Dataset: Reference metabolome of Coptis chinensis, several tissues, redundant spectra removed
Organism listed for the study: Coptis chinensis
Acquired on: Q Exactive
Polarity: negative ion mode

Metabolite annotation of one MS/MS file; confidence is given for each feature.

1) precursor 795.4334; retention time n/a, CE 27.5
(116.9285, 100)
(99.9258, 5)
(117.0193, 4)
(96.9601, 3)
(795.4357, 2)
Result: Unknown.

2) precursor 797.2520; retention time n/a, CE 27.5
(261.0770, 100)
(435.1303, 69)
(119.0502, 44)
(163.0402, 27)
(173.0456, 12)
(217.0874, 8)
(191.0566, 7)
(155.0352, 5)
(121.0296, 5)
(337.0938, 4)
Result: Not annotated.

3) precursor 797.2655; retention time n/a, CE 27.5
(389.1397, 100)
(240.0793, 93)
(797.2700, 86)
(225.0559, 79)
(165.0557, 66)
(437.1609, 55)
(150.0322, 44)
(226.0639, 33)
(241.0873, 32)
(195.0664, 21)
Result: Not annotated.

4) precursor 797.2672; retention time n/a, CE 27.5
(797.2671, 100) <precursor>
(175.0401, 88) <C10H7O3->
(163.0402, 85) <C9H7O3->
(601.1932, 80) <C30H33O13->
(119.0502, 79) <C8H7O->
(145.0296, 58) <C9H5O2->
(165.0557, 27) <C9H9O3->
(160.0165, 23)
(150.0322, 21) <C8H6O3-•>
(193.0505, 18) <C10H9O4->
Result: Likely formula C40H46O17 ([M-H]-, ion C40H45O17-).

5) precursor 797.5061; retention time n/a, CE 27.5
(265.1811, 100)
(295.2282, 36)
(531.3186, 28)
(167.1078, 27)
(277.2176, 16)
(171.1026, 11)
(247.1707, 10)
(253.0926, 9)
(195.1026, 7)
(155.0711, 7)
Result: Not annotated.

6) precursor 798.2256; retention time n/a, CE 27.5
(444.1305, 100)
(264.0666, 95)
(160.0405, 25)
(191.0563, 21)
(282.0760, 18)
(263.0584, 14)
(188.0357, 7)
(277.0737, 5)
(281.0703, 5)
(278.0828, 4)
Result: No annotation.

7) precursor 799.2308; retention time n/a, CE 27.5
(353.0881, 100) <C16H17O9->
(173.0455, 100) <C7H9O5->
(179.0350, 94) <C9H7O4->
(191.0563, 52) <C7H11O6->
(135.0453, 49) <C8H7O2->
(445.1360, 46) <C19H25O12->
(161.0244, 35) <C9H5O3->
(93.0345, 8) <C6H5O->
(155.0353, 8) <C7H7O4->
(137.0242, 4) <C7H5O3->
Result: Ion formula C35H43O21-; adduct and structure open.

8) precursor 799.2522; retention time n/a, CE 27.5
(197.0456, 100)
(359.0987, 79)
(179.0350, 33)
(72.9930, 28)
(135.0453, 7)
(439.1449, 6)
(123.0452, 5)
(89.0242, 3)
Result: No confident match or formula.

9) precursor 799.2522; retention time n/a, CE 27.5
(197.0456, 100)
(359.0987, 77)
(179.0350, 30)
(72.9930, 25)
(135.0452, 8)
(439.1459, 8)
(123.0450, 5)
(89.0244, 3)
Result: No annotation.

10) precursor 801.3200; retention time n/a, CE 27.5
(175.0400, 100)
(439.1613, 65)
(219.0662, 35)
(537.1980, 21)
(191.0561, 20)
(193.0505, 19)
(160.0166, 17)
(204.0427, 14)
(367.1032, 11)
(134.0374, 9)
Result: Not annotated.

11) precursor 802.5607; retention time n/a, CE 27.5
(295.2280, 100) <C18H31O3->
(267.2330, 91) <C17H31O2->
(492.3102, 77) <C24H47NO7P->
(277.2173, 60) <C18H29O2->
(171.1028, 35) <C9H15O3->
(802.5626, 14) <precursor>
(224.0695, 10) <C7H15NO5P->
(392.2446, 10) <C22H34NO5->
(78.9590, 9) <O3P->
(152.9958, 8) <C3H6O5P->
Result: Likely formula C42H80NO8P ([M+HCOO]-, ion C43H81NO10P-). Likely class: Glycerophospholipids.

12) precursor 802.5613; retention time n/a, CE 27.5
(152.9958, 100) <C3H6O5P->
(437.2679, 56) <C21H42O7P->
(78.9590, 33) <O3P->
(283.2646, 4)
(171.0063, 3)
(96.9694, 2)
Result: Ion formula C43H81NO10P-; adduct and structure open. Likely class: Glycerophospholipids.
Chance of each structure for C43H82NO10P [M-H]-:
0.13 CCCCCCCCCC=CCCCCCCCC(=O)NC(COP(=O)(O)OCC(O)COC(=O)CCCCCCCCCCCCCCCCC)C(=O)O
0.87 other

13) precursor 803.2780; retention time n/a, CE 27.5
(193.0506, 100) <C10H9O4->
(165.0556, 63) <C9H9O3->
(803.2777, 62) <precursor>
(134.0374, 58) <C8H6O2-•>
(607.2042, 42) <C29H35O14->
(389.1245, 40) <C20H21O8->
(175.0399, 27) <C10H7O3->
(150.0322, 26) <C8H6O3-•>
(178.0273, 23) <C9H6O4-•>
(341.1035, 21) <C19H17O6->
Result: Likely formula C39H48O18 ([M-H]-, ion C39H47O18-).

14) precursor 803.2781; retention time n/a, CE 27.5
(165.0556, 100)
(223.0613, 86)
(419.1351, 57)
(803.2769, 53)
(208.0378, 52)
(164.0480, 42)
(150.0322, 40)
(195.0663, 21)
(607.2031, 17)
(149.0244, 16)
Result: Not annotated.

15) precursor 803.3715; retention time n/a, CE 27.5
(59.0138, 100) <C2H3O2->
(357.1921, 32) <C18H29O7->
(71.0137, 15) <C3H3O2->
(101.0243, 13) <C4H5O3->
(113.0245, 10) <C5H5O3->
(315.1814, 7) <C16H27O6->
(85.0295, 7) <C4H5O2->
(161.0456, 6) <C6H9O5->
(73.0294, 5) <C3H5O2->
(89.0244, 5) <C3H5O3->
Result: Ion formula C38H59O18-; adduct and structure open.

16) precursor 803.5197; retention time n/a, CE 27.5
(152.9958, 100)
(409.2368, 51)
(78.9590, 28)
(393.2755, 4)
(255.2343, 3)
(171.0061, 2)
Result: No annotation.

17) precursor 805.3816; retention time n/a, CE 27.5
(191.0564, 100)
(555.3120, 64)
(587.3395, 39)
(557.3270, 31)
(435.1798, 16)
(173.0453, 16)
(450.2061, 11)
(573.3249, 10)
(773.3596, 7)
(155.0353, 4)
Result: Not annotated.

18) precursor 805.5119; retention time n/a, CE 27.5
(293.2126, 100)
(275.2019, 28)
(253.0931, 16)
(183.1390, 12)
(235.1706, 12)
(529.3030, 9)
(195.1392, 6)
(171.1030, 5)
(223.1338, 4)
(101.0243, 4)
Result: No annotation.

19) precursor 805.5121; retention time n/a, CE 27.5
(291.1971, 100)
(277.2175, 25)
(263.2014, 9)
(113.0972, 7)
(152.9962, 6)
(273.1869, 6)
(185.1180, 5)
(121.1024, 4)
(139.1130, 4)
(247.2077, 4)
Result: Unknown.

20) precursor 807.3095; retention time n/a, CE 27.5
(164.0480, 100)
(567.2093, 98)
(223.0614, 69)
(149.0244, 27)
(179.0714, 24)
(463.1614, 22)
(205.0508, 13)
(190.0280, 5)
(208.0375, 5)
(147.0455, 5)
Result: No confident match or formula.

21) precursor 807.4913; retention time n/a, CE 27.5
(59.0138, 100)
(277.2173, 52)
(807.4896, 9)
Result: No annotation.

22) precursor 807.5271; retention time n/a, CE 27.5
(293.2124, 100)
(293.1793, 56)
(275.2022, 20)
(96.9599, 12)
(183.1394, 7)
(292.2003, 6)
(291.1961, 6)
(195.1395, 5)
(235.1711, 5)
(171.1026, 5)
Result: Not annotated.

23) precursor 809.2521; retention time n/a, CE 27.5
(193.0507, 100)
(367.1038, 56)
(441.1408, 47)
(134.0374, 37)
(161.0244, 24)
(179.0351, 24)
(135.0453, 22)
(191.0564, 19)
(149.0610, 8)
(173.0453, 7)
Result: No confident match or formula.

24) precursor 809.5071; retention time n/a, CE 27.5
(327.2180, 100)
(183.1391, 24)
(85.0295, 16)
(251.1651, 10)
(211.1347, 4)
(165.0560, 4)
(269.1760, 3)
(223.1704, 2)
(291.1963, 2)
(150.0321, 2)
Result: Not annotated.

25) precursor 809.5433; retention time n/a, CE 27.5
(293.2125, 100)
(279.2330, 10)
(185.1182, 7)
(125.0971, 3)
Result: Unassigned.

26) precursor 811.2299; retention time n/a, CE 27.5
(443.1198, 100) <C19H23O12->
(173.0455, 53) <C7H9O5->
(193.0506, 32) <C10H9O4->
(367.1026, 27) <C17H19O9->
(267.0714, 25) <C9H15O9->
(249.0617, 13) <C9H13O8->
(134.0374, 12) <C8H6O2-•>
(113.0242, 11) <C5H5O3->
(99.0087, 6) <C4H3O3->
(191.0561, 5) <C7H11O6->
Result: Ion formula C36H43O21-; adduct and structure open.

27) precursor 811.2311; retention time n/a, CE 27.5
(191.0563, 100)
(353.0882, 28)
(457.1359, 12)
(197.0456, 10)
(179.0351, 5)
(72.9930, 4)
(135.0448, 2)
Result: Unassigned.

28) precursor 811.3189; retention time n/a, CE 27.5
(165.0557, 100) <C9H9O3->
(150.0323, 62) <C8H6O3-•>
(811.3195, 36) <precursor>
(195.0666, 31) <C10H11O4->
(180.0431, 14) <C9H8O4-•>
(763.2982, 14) <C41H47O14->
(359.1501, 12) <C20H23O6->
(615.2462, 11) <C32H39O12->
(164.0479, 11) <C9H8O3-•>
(208.0743, 10)
Result: Likely formula C42H52O16 ([M-H]-, ion C42H51O16-).

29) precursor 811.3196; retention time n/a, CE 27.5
(165.0557, 100) <C9H9O3->
(150.0323, 69) <C8H6O3-•>
(811.3191, 51) <precursor>
(195.0665, 19) <C10H11O4->
(151.0400, 19) <C8H7O3->
(763.2991, 16) <C41H47O14->
(149.0244, 15) <C8H5O3->
(793.3104, 12) <C42H49O15->
(614.2375, 10) <C32H38O12-•>
(389.1628, 9)
Result: Likely formula C42H52O16 ([M-H]-, ion C42H51O16-).

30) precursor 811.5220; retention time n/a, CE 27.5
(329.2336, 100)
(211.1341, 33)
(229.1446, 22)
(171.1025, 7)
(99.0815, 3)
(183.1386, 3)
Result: Unknown.

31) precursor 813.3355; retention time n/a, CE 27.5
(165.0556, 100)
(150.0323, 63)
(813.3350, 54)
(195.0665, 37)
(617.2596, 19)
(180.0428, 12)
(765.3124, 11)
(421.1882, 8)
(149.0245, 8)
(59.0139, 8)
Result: Unassigned.

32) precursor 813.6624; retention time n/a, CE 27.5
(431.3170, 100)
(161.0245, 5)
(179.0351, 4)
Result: Unknown.

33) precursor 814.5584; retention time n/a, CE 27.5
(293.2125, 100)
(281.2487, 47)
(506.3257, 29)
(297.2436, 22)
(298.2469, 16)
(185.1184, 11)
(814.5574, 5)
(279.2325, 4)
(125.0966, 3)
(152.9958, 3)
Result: Not annotated.

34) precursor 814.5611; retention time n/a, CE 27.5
(295.2280, 100) <C18H31O3->
(183.1390, 73) <C11H19O2->
(279.2330, 60) <C18H31O2->
(504.3101, 50) <C25H47NO7P->
(277.2175, 10) <C18H29O2->
(814.5597, 10) <precursor>
(224.0698, 6) <C7H15NO5P->
(78.9588, 4) <O3P->
(171.1024, 4)
(152.9957, 3)
Result: Ion formula C44H81NO10P-; adduct and structure open. Likely class: Glycerophospholipids.

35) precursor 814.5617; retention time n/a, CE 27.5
(295.2281, 100) <C18H31O3->
(504.3115, 73) <C25H47NO7P->
(279.2333, 71) <C18H31O2->
(277.2173, 46) <C18H29O2->
(157.0869, 30) <C8H13O3->
(814.5631, 16) <precursor>
(183.1025, 10) <C10H15O3->
(224.0697, 10) <C7H15NO5P->
(78.9590, 9) <O3P->
(183.1396, 3)
Result: Ion formula C44H81NO10P-; adduct and structure open. Likely class: Glycerophospholipids.

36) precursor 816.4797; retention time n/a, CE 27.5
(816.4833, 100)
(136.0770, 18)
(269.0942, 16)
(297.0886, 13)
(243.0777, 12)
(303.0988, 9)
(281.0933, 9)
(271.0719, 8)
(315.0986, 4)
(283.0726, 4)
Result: Unknown.

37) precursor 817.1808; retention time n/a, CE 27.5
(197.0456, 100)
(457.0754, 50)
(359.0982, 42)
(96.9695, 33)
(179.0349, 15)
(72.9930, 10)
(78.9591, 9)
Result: No confident match or formula.

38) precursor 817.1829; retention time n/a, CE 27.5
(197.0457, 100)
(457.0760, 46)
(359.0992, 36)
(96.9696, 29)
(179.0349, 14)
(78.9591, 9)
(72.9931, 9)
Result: No annotation.
